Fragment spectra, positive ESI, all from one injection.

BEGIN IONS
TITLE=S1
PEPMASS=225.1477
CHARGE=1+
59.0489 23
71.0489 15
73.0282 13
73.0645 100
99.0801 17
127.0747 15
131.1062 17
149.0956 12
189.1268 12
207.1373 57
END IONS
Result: Composition C13H21O3+; not identified further. Confidence 1.00. Eluted at 9.8 min.
Assigned peaks: 59.0489: C3H7O+ (loss of C10H14O2) | 71.0489: C4H7O+ (loss of C9H14O2) | 73.0282: C3H5O2+ (loss of C10H16O) | 73.0645: C4H9O+ (loss of C9H12O2) | 99.0801: C6H11O+ (loss of C7H10O2) | 127.0747: C7H11O2+ (loss of C6H10O) | 131.1062: C7H15O2+ (loss of C6H6O) | 149.0956: C10H13O+ (loss of C3H8O2) | 189.1268: C13H17O+ (loss of 2 H2O) | 207.1373: C13H19O2+ (loss of H2O)

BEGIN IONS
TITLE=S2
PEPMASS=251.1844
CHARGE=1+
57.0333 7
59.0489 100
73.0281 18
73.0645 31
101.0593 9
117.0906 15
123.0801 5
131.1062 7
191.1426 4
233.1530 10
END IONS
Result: Ion C12H27O5+, likely [M+H]+ of C12H26O5; structure open. Likely class: Organooxygen compounds. Confidence 1.00. Eluted at 9.8 min.
Assigned peaks: 57.0333: C3H5O+ (loss of C9H22O4) | 59.0489: C3H7O+ (loss of C9H20O4) | 73.0281: C3H5O2+ (loss of C9H22O3) | 73.0645: C4H9O+ (loss of C8H18O4) | 101.0593: C5H9O2+ (loss of C7H18O3) | 117.0906: C6H13O2+ (loss of C6H14O3) | 123.0801: C8H11O+ (loss of C4H16O4) | 131.1062: C7H15O2+ (loss of C5H12O3)

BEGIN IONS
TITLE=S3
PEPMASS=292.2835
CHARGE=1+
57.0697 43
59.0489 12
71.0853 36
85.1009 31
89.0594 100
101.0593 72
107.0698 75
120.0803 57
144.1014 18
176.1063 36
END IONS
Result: Ion C16H38NO3+, likely [M+NH4]+ of C16H34O3; structure open. Likely class: Organooxygen compounds. Confidence 0.95. Eluted at 9.8 min.
Assigned peaks: 57.0697: C4H9+ | 59.0489: C3H7O+ | 71.0853: C5H11+ | 85.1009: C6H13+ | 101.0593: C5H9O2+ (loss of C11H29NO) | 107.0698: C4H11O3+ (loss of C12H27N)
Chance of each structure for C16H34O3 [M+NH4]+: 2-(2-dodecoxyethoxy)ethanol, CCCCCCCCCCCCOCCOCCO, p=10% | none of these, p=90%

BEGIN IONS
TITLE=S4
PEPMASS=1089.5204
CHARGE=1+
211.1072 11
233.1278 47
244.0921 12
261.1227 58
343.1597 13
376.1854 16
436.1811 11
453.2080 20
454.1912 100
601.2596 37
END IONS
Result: Unknown. Eluted at 9.8 min.

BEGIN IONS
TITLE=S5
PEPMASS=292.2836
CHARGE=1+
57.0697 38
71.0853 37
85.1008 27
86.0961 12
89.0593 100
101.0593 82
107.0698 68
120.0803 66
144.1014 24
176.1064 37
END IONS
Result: Ion C16H38NO3+, likely [M+NH4]+ of C16H34O3; structure open. Likely class: Organooxygen compounds. Confidence 0.94. Eluted at 9.8 min.
Assigned peaks: 57.0697: C4H9+ | 71.0853: C5H11+ | 85.1008: C6H13+ | 101.0593: C5H9O2+ (loss of C11H29NO) | 107.0698: C4H11O3+ (loss of C12H27N)
Chance of each structure for C16H34O3 [M+NH4]+: 2-(2-dodecoxyethoxy)ethanol, CCCCCCCCCCCCOCCOCCO, p=10% | none of these, p=90%

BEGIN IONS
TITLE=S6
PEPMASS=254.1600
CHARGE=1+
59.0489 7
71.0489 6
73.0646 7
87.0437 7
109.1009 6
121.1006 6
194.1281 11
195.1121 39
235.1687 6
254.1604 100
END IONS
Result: Formula only (level 4): ion C11H20N5O2+; adduct uncertain. Eluted at 9.8 min.
Assigned peaks: 59.0489: C3H7O+ (loss of C8H13N5O) | 71.0489: C4H7O+ (loss of C7H13N5O) | 73.0646: C4H9O+ (loss of C7H11N5O) | 87.0437: C4H7O2+ (loss of C7H13N5) | 109.1009: C8H13+ (loss of C3H7N5O2) | 194.1281: C10H16N3O+ (loss of CH4N2O) | 195.1121: C10H15N2O2+ (loss of CH5N3) | 254.1604: precursor

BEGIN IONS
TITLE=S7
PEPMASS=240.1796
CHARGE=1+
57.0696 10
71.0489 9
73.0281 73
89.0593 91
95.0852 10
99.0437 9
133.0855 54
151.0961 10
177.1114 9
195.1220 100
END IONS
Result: Ion C10H26NO5+, likely [M+NH4]+ of C10H22O5; structure open. Confidence 0.97. Eluted at 9.8 min.
Assigned peaks: 57.0696: C4H9+ (loss of C6H17NO5) | 71.0489: C4H7O+ (loss of C6H19NO4) | 73.0281: C3H5O2+ (loss of C7H21NO3) | 89.0593: C4H9O2+ (loss of C6H17NO3) | 95.0852: C7H11+ (loss of C3H15NO5) | 99.0437: C5H7O2+ (loss of C5H19NO3) | 151.0961: C6H15O4+ (loss of C4H11NO) | 177.1114: C8H17O4+ (loss of C2H9NO) | 195.1220: C8H19O5+ (loss of C2H7N)

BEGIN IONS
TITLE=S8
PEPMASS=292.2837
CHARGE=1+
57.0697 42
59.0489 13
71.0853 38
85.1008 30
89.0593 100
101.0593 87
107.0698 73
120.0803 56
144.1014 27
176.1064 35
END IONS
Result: Ion C16H38NO3+, likely [M+NH4]+ of C16H34O3; structure open. Likely class: Organooxygen compounds. Confidence 0.95. Eluted at 9.9 min.
Assigned peaks: 57.0697: C4H9+ | 59.0489: C3H7O+ | 71.0853: C5H11+ | 85.1008: C6H13+ | 101.0593: C5H9O2+ (loss of C11H29NO) | 107.0698: C4H11O3+ (loss of C12H27N)
Chance of each structure for C16H34O3 [M+NH4]+: 2-(2-dodecoxyethoxy)ethanol, CCCCCCCCCCCCOCCOCCO, p=10% | none of these, p=90%

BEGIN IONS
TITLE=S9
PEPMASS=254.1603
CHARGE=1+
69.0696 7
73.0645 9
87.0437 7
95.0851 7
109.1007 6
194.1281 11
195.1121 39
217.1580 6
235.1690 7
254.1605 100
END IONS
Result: The ion is best explained as C11H20N5O2+. Eluted at 9.9 min.
Assigned peaks: 69.0696: C5H9+ (loss of C6H11N5O2) | 73.0645: C4H9O+ (loss of C7H11N5O) | 87.0437: C4H7O2+ (loss of C7H13N5) | 95.0851: C7H11+ (loss of C4H9N5O2) | 109.1007: C8H13+ (loss of C3H7N5O2) | 194.1281: C10H16N3O+ (loss of CH4N2O) | 195.1121: C10H15N2O2+ (loss of CH5N3) | 254.1605: precursor

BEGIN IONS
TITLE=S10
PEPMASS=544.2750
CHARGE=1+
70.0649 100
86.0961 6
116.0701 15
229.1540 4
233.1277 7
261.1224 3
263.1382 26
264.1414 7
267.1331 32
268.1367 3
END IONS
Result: Composition C27H38N5O7+; not identified further. Confidence 0.94. Eluted at 9.9 min.
Assigned peaks: 70.0649: C4H8N+ | 86.0961: C5H12N+ | 116.0701: C5H10NO2+ | 233.1277: C13H17N2O2+ | 263.1382: C14H19N2O3+ | 267.1331: C13H19N2O4+

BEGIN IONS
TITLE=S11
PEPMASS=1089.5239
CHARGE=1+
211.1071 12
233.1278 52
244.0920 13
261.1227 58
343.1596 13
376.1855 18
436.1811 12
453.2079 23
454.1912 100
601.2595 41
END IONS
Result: No annotation. Eluted at 9.9 min.

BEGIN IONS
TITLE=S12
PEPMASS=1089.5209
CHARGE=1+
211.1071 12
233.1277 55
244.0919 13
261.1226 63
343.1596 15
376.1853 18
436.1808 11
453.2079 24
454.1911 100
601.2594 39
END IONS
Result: Unassigned. Eluted at 9.9 min.

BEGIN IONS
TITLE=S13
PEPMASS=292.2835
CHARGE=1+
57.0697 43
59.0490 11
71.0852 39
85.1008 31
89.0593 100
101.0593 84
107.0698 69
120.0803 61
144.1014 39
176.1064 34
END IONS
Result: Ion C16H38NO3+, likely [M+NH4]+ of C16H34O3; structure open. Likely class: Organooxygen compounds. Confidence 0.94. Eluted at 9.9 min.
Assigned peaks: 57.0697: C4H9+ | 59.0490: C3H7O+ | 71.0852: C5H11+ | 85.1008: C6H13+ | 101.0593: C5H9O2+ (loss of C11H29NO) | 107.0698: C4H11O3+ (loss of C12H27N)
Chance of each structure for C16H34O3 [M+NH4]+: 2-(2-dodecoxyethoxy)ethanol, CCCCCCCCCCCCOCCOCCO, p=10% | none of these, p=90%

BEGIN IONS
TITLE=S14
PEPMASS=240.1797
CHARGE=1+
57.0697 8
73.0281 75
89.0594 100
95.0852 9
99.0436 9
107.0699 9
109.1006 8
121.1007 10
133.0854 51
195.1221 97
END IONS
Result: Ion C10H26NO5+, likely [M+NH4]+ of C10H22O5; structure open. Confidence 0.97. Eluted at 9.9 min.
Assigned peaks: 57.0697: C4H9+ (loss of C6H17NO5) | 73.0281: C3H5O2+ (loss of C7H21NO3) | 89.0594: C4H9O2+ (loss of C6H17NO3) | 95.0852: C7H11+ (loss of C3H15NO5) | 99.0436: C5H7O2+ (loss of C5H19NO3) | 107.0699: C4H11O3+ (loss of C6H15NO2) | 109.1006: C8H13+ (loss of C2H13NO5) | 121.1007: C9H13+ (loss of CH13NO5) | 195.1221: C8H19O5+ (loss of C2H7N)

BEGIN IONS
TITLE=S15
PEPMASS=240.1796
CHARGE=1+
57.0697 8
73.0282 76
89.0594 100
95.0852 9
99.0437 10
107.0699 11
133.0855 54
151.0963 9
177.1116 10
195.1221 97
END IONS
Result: Ion C10H26NO5+, likely [M+NH4]+ of C10H22O5; structure open. Confidence 0.97. Eluted at 9.9 min.
Assigned peaks: 57.0697: C4H9+ (loss of C6H17NO5) | 73.0282: C3H5O2+ (loss of C7H21NO3) | 89.0594: C4H9O2+ (loss of C6H17NO3) | 95.0852: C7H11+ (loss of C3H15NO5) | 99.0437: C5H7O2+ (loss of C5H19NO3) | 107.0699: C4H11O3+ (loss of C6H15NO2) | 151.0963: C6H15O4+ (loss of C4H11NO) | 177.1116: C8H17O4+ (loss of C2H9NO) | 195.1221: C8H19O5+ (loss of C2H7N)

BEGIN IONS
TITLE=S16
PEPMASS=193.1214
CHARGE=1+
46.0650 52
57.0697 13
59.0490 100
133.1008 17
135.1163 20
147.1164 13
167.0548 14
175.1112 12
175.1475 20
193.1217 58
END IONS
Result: Composition C12H17O2+; not identified further. Possibly formed in the source. Confidence 1.00. Eluted at 9.9 min.
Assigned peaks: 57.0697: C4H9+ (loss of C8H8O2) | 59.0490: C3H7O+ (loss of C9H10O) | 133.1008: C10H13+ (loss of C2H4O2) | 135.1163: C10H15+ (loss of C2H2O2) | 147.1164: C11H15+ (loss of CH2O2) | 175.1112: C12H15O+ (loss of H2O) | 193.1217: precursor

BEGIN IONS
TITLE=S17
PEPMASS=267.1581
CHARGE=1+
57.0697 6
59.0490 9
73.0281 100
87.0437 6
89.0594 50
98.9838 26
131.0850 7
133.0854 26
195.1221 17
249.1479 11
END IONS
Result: Composition C15H23O4+; not identified further. Confidence 1.00. Eluted at 9.9 min.
Assigned peaks: 57.0697: C4H9+ | 59.0490: C3H7O+ | 73.0281: C3H5O2+ (loss of C12H18O2) | 87.0437: C4H7O2+ (loss of C11H16O2) | 131.0850: C10H11+ (loss of C5H12O4) | 249.1479: C15H21O3+ (loss of H2O)

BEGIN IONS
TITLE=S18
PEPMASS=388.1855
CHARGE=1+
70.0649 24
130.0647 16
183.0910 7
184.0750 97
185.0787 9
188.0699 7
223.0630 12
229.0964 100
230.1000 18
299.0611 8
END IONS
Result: Level 4: C20H25N3O5 | [M+H]+. Eluted at 9.9 min.
Assigned peaks: 70.0649: C4H8N+ | 130.0647: C9H8N+ | 183.0910: C12H11N2+ | 184.0750: C12H10NO+ | 188.0699: C11H10NO2+ | 229.0964: C13H13N2O2+ (loss of C7H13NO3)

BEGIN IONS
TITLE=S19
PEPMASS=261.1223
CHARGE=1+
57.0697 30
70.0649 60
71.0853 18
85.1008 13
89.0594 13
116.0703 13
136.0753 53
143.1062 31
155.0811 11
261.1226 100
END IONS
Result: cyclo(tyrosyl-prolyl), O=C1NC(Cc2ccc(O)cc2)C(=O)N2CCCC12 or a close isomer (C14H16N2O3, [M+H]+). Confidence 0.90. Eluted at 9.9 min.
Assigned peaks: 57.0697: C4H9+ | 70.0649: C4H8N+ (loss of C10H9NO3) | 71.0853: C5H11+ (loss of C9H6N2O3) | 85.1008: C6H13+ (loss of C8H4N2O3) | 116.0703: C5H10NO2+ (loss of C9H7NO) | 136.0753: C8H10NO+ (loss of C6H7NO2) | 155.0811: C7H11N2O2+ (loss of C7H6O) | 261.1226: precursor

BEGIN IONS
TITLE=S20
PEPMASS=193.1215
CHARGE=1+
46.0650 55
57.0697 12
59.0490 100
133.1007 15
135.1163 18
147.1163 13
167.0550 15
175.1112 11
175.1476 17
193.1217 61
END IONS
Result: Composition C12H17O2+; not identified further. Possibly formed in the source. Confidence 1.00. Eluted at 9.9 min.
Assigned peaks: 57.0697: C4H9+ (loss of C8H8O2) | 59.0490: C3H7O+ (loss of C9H10O) | 133.1007: C10H13+ (loss of C2H4O2) | 135.1163: C10H15+ (loss of C2H2O2) | 147.1163: C11H15+ (loss of CH2O2) | 175.1112: C12H15O+ (loss of H2O) | 193.1217: precursor

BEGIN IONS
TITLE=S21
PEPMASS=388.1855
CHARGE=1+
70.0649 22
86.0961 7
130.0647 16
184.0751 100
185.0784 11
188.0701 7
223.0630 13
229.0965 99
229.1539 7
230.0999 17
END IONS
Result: Best formula C20H25N3O5 as [M+H]+; not identified further. Eluted at 9.9 min.
Assigned peaks: 70.0649: C4H8N+ | 86.0961: C5H12N+ | 130.0647: C9H8N+ | 184.0751: C12H10NO+ | 188.0701: C11H10NO2+ | 229.0965: C13H13N2O2+ (loss of C7H13NO3) | 229.1539: C11H21N2O3+ (loss of C9H5NO2)

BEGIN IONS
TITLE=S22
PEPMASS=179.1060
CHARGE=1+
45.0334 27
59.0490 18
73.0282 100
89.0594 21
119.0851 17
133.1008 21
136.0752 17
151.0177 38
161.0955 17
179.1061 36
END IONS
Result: Ion C11H15O2+, likely [M+H]+ of C11H14O2; structure open. Confidence 0.95. Eluted at 9.9 min.
Assigned peaks: 45.0334: C2H5O+ (loss of C9H10O) | 59.0490: C3H7O+ (loss of C8H8O) | 73.0282: C3H5O2+ (loss of C8H10) | 119.0851: C9H11+ (loss of C2H4O2) | 133.1008: C10H13+ (loss of CH2O2) | 161.0955: C11H13O+ (loss of H2O) | 179.1061: precursor

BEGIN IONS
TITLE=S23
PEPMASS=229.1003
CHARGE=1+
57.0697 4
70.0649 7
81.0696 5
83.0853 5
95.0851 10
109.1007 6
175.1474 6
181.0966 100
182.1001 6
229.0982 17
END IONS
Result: Ion C10H17N2O2S+, likely [M+H]+ of C10H16N2O2S; structure open. Confidence 0.96. Eluted at 9.9 min.
Assigned peaks: 70.0649: C4H8N+ (loss of C6H9NO2S) | 81.0696: C6H9+ (loss of C4H8N2O2S) | 83.0853: C6H11+ (loss of C4H6N2O2S) | 95.0851: C7H11+ (loss of C3H6N2O2S) | 109.1007: C8H13+ (loss of C2H4N2O2S) | 181.0966: C9H13N2O2+ (loss of CH4S) | 229.0982: precursor

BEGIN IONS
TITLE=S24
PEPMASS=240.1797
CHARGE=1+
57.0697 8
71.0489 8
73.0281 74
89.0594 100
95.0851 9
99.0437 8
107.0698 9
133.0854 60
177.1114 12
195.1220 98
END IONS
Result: Ion C10H26NO5+, likely [M+NH4]+ of C10H22O5; structure open. Confidence 0.97. Eluted at 9.9 min.
Assigned peaks: 57.0697: C4H9+ (loss of C6H17NO5) | 71.0489: C4H7O+ (loss of C6H19NO4) | 73.0281: C3H5O2+ (loss of C7H21NO3) | 89.0594: C4H9O2+ (loss of C6H17NO3) | 95.0851: C7H11+ (loss of C3H15NO5) | 99.0437: C5H7O2+ (loss of C5H19NO3) | 107.0698: C4H11O3+ (loss of C6H15NO2) | 177.1114: C8H17O4+ (loss of C2H9NO) | 195.1220: C8H19O5+ (loss of C2H7N)

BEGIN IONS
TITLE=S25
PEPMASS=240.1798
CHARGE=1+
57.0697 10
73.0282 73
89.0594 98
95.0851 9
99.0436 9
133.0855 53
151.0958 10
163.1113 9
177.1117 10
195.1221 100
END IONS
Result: Ion C10H26NO5+, likely [M+NH4]+ of C10H22O5; structure open. Confidence 0.97. Eluted at 9.9 min.
Assigned peaks: 57.0697: C4H9+ (loss of C6H17NO5) | 73.0282: C3H5O2+ (loss of C7H21NO3) | 89.0594: C4H9O2+ (loss of C6H17NO3) | 95.0851: C7H11+ (loss of C3H15NO5) | 99.0436: C5H7O2+ (loss of C5H19NO3) | 151.0958: C6H15O4+ (loss of C4H11NO) | 177.1117: C8H17O4+ (loss of C2H9NO) | 195.1221: C8H19O5+ (loss of C2H7N)

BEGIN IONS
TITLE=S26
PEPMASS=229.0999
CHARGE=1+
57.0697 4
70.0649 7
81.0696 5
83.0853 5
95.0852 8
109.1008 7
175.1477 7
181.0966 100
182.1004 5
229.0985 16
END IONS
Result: Ion C10H17N2O2S+, likely [M+H]+ of C10H16N2O2S; structure open. Confidence 0.96. Eluted at 9.9 min.
Assigned peaks: 70.0649: C4H8N+ (loss of C6H9NO2S) | 81.0696: C6H9+ (loss of C4H8N2O2S) | 83.0853: C6H11+ (loss of C4H6N2O2S) | 95.0852: C7H11+ (loss of C3H6N2O2S) | 109.1008: C8H13+ (loss of C2H4N2O2S) | 181.0966: C9H13N2O2+ (loss of CH4S) | 229.0985: precursor

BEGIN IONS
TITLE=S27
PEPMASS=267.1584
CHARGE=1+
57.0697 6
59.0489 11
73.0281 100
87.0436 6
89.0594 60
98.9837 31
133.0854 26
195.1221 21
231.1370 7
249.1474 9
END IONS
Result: Ion C15H23O4+, likely [M+H]+ of C15H22O4; structure open. Confidence 0.95. Eluted at 9.9 min.
Assigned peaks: 57.0697: C4H9+ | 59.0489: C3H7O+ | 73.0281: C3H5O2+ (loss of C12H18O2) | 87.0436: C4H7O2+ (loss of C11H16O2) | 231.1370: C15H19O2+ (loss of 2 H2O) | 249.1474: C15H21O3+ (loss of H2O)

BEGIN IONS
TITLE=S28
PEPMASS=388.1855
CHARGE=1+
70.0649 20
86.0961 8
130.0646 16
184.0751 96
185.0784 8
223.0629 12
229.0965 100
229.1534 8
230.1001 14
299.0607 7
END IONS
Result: Level 4: C20H25N3O5 | [M+H]+. Eluted at 9.9 min.
Assigned peaks: 70.0649: C4H8N+ | 86.0961: C5H12N+ | 130.0646: C9H8N+ | 184.0751: C12H10NO+ | 223.0629: C14H9NO2+• | 229.0965: C13H13N2O2+ (loss of C7H13NO3) | 229.1534: C11H21N2O3+ (loss of C9H5NO2)

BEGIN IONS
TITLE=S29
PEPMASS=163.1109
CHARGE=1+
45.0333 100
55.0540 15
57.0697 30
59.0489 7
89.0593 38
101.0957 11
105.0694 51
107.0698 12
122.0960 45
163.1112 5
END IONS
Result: Composition C11H15O+; not identified further. Confidence 0.99. Eluted at 9.9 min.
Assigned peaks: 45.0333: C2H5O+ (loss of C9H10) | 55.0540: C4H7+ (loss of C7H8O) | 57.0697: C4H9+ (loss of C7H6O) | 59.0489: C3H7O+ (loss of C8H8) | 105.0694: C8H9+ (loss of C3H6O) | 163.1112: precursor

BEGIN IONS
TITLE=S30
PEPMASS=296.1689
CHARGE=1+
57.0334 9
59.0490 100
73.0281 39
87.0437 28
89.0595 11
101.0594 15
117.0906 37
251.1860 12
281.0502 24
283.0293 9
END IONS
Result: Ion C12H26NO7+, likely [M+NH4]+ of C12H22O7; structure open. Confidence 0.93. Eluted at 9.9 min.
Assigned peaks: 57.0334: C3H5O+ | 59.0490: C3H7O+ | 73.0281: C3H5O2+ | 87.0437: C4H7O2+ | 89.0595: C4H9O2+ | 101.0594: C5H9O2+ (loss of C7H17NO5) | 117.0906: C6H13O2+ (loss of C6H13NO5)

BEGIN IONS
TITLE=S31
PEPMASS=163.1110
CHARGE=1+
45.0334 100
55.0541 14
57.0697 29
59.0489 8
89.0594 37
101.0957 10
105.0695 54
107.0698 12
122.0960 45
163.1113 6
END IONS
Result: Composition C11H15O+; not identified further. Confidence 0.99. Eluted at 9.9 min.
Assigned peaks: 45.0334: C2H5O+ (loss of C9H10) | 55.0541: C4H7+ (loss of C7H8O) | 57.0697: C4H9+ (loss of C7H6O) | 59.0489: C3H7O+ (loss of C8H8) | 105.0695: C8H9+ (loss of C3H6O) | 163.1113: precursor

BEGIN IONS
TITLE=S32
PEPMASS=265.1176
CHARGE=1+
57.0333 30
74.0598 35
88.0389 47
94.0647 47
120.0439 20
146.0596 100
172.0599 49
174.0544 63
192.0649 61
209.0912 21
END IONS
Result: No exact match. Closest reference: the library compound, CC(=O)NC(CC(=O)c1ccccc1N)C(=O)O ([M+H]+ 251.1026), shifted by +14.0157 (+CH2). Formula C13H16N2O4, [M+H]+. Most simply one more CH2 (methylated form or homolog), position undetermined. The formula is firmer than the structure. Eluted at 9.9 min.
Assigned peaks: 74.0598: C3H8NO+ (loss of C10H9NO3) | 88.0389: C3H6NO2+ (loss of C10H11NO2) | 94.0647: C6H8N+ (loss of C7H9NO4) | 120.0439: C7H6NO+ (loss of C6H11NO3) | 146.0596: C9H8NO+ (loss of C4H9NO3) | 172.0599: C7H10NO4+ (loss of C6H7N) | 174.0544: C10H8NO2+ (loss of C3H9NO2) | 192.0649: C10H10NO3+ (loss of C3H7NO) | 209.0912: C10H13N2O3+ (loss of C3H4O)

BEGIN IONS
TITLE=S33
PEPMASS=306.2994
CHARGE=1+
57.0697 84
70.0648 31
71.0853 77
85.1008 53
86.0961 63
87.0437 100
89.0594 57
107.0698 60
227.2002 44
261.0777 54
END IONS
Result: Composition C17H40NO3+; not identified further. Confidence 0.98. Eluted at 10.0 min.
Assigned peaks: 57.0697: C4H9+ | 71.0853: C5H11+ | 85.1008: C6H13+ | 87.0437: C4H7O2+ | 107.0698: C4H11O3+ (loss of C13H29N)

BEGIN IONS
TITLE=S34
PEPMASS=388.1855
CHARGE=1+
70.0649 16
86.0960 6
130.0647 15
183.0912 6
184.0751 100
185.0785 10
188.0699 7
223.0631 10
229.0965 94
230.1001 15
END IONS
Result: Formula only (level 4): C20H25N3O5, [M+H]+. Eluted at 10.0 min.
Assigned peaks: 70.0649: C4H8N+ | 86.0960: C5H12N+ | 130.0647: C9H8N+ | 183.0912: C12H11N2+ | 184.0751: C12H10NO+ | 188.0699: C11H10NO2+ | 229.0965: C13H13N2O2+ (loss of C7H13NO3)

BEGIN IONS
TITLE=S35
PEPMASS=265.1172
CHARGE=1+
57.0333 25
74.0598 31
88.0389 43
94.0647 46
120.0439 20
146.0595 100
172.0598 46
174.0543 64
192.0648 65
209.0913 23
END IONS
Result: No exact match. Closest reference: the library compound, CC(=O)NC(CC(=O)c1ccccc1N)C(=O)O ([M+H]+ 251.1026), shifted by +14.0157 (+CH2). Ion C13H17N2O4+, neutral C13H16N2O4. Most simply one more CH2 (methylated form or homolog), position undetermined. The scaffold is a hypothesis. Eluted at 10.0 min.
Assigned peaks: 74.0598: C3H8NO+ (loss of C10H9NO3) | 88.0389: C3H6NO2+ (loss of C10H11NO2) | 94.0647: C6H8N+ (loss of C7H9NO4) | 120.0439: C7H6NO+ (loss of C6H11NO3) | 146.0595: C9H8NO+ (loss of C4H9NO3) | 172.0598: C7H10NO4+ (loss of C6H7N) | 174.0543: C10H8NO2+ (loss of C3H9NO2) | 192.0648: C10H10NO3+ (loss of C3H7NO) | 209.0913: C10H13N2O3+ (loss of C3H4O)

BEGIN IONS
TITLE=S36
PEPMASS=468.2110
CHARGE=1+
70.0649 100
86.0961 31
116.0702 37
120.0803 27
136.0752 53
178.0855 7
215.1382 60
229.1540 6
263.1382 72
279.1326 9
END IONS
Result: Ion C25H30N3O6+, likely [M+H]+ of C25H29N3O6; structure open. Likely class: Carboxylic acids and derivatives. Confidence 1.00. Eluted at 10.0 min.
Assigned peaks: 70.0649: C4H8N+ | 86.0961: C5H12N+ | 116.0702: C5H10NO2+ | 120.0803: C8H10N+ | 136.0752: C8H10NO+ | 178.0855: C10H12NO2+ | 215.1382: C10H19N2O3+ | 229.1540: C11H21N2O3+ | 263.1382: C14H19N2O3+ | 279.1326: C14H19N2O4+ (loss of C11H11NO2)
Chance of each structure for C25H29N3O6 [M+H]+: CC(=O)NC(Cc1ccc(O)cc1)C(=O)N1CCCC1C(=O)NC(Cc1ccccc1)C(=O)O (in silico), p=16% | none of these, p=84%

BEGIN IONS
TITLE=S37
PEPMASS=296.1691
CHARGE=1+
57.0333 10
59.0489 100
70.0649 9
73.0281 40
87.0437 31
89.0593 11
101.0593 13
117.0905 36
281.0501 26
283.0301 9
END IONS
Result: Ion C12H26NO7+, likely [M+NH4]+ of C12H22O7; structure open. Confidence 0.93. Eluted at 10.0 min.
Assigned peaks: 57.0333: C3H5O+ | 59.0489: C3H7O+ | 73.0281: C3H5O2+ | 87.0437: C4H7O2+ | 89.0593: C4H9O2+ | 101.0593: C5H9O2+ (loss of C7H17NO5) | 117.0905: C6H13O2+ (loss of C6H13NO5)

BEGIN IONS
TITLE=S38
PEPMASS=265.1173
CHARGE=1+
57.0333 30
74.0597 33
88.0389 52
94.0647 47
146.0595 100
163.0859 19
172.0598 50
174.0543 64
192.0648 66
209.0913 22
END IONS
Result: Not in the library, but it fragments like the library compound (CC(=O)NC(CC(=O)c1ccccc1N)C(=O)O) offset by +14.0157 = +CH2. That gives C13H16N2O4 ([M+H]+). Likely change: one more CH2 (methylated form or homolog). Treat the relationship as a lead only. Eluted at 10.0 min.
Assigned peaks: 74.0597: C3H8NO+ (loss of C10H9NO3) | 88.0389: C3H6NO2+ (loss of C10H11NO2) | 94.0647: C6H8N+ (loss of C7H9NO4) | 146.0595: C9H8NO+ (loss of C4H9NO3) | 163.0859: C9H11N2O+ (loss of C4H6O3) | 172.0598: C7H10NO4+ (loss of C6H7N) | 174.0543: C10H8NO2+ (loss of C3H9NO2) | 192.0648: C10H10NO3+ (loss of C3H7NO) | 209.0913: C10H13N2O3+ (loss of C3H4O)

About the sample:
Organism: Archangium primigenium
Instrument: Orbitrap Fusion
Method: Orbitrap Fusion
Data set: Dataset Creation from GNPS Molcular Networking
Keywords: Archangium
MassIVE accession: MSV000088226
